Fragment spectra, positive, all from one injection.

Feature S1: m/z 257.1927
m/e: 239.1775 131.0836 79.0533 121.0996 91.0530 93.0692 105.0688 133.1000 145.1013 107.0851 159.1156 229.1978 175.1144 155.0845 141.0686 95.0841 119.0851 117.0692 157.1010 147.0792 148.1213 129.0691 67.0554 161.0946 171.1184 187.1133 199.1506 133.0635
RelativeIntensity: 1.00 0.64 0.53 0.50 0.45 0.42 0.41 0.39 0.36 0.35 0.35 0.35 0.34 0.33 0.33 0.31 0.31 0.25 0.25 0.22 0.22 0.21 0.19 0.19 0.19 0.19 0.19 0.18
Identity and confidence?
Composition C18H25O+; not identified further. Estimated probability 1.00. It comes off at 459 s.
Fragment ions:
  79.0533 = C6H7+
  91.0530 = C7H7+
  93.0692 = C7H9+
  105.0688 = C8H9+
  107.0851 = C8H11+
  117.0692 = C9H9+
  119.0851 = C9H11+
  129.0691 = C10H9+
  133.0635 = C9H9O+
  141.0686 = C11H9+
  145.1013 = C11H13+
  147.0792 = C10H11O+
  155.0845 = C12H11+
  157.1010 = C12H13+
  159.1156 = C12H15+ (loss of C6H10O)
  239.1775 = C18H23+ (loss of H2O)

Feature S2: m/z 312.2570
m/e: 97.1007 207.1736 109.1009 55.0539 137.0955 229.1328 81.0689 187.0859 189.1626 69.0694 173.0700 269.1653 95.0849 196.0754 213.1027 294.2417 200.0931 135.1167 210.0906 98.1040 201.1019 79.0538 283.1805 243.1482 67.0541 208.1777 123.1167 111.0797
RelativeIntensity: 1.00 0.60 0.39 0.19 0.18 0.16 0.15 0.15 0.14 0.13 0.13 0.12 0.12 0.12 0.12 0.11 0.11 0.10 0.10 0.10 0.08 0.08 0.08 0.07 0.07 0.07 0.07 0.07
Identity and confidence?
Composition C18H34NO3+; not identified further. Estimated probability 1.00. It comes off at 460 s.
Fragment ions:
  55.0539 = C4H7+
  67.0541 = C5H7+
  69.0694 = C5H9+
  79.0538 = C6H7+
  81.0689 = C6H9+
  95.0849 = C7H11+
  97.1007 = C7H13+
  109.1009 = C8H13+
  111.0797 = C7H11O+
  123.1167 = C9H15+
  135.1167 = C10H15+
  137.0955 = C9H13O+
  207.1736 = C14H23O+
  294.2417 = C18H32NO2+ (loss of H2O)

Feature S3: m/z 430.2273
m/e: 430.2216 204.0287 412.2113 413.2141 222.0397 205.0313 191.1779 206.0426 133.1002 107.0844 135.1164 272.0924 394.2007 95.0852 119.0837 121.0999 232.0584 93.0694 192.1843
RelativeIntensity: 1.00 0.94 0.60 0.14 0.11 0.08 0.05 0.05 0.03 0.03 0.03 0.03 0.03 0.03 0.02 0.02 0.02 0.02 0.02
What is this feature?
Likely formula C24H31NO6 ([M+H]+, ion C24H32NO6+). Estimated probability 0.95. It comes off at 455 s.
Fragment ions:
  191.1779 = C14H23+
  204.0287 = C10H6NO4+
  222.0397 = C10H8NO5+
  412.2113 = C24H30NO5+ (loss of H2O)
  430.2216 = C24H32NO6+ precursor

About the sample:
Organism or sample type: Stachybotrys
Mass spectrometer: Xevo G2 Q-Tof
Sample metadata: treatment: SAHA (HDAC inhibitor)
Study: Stachybotrys at
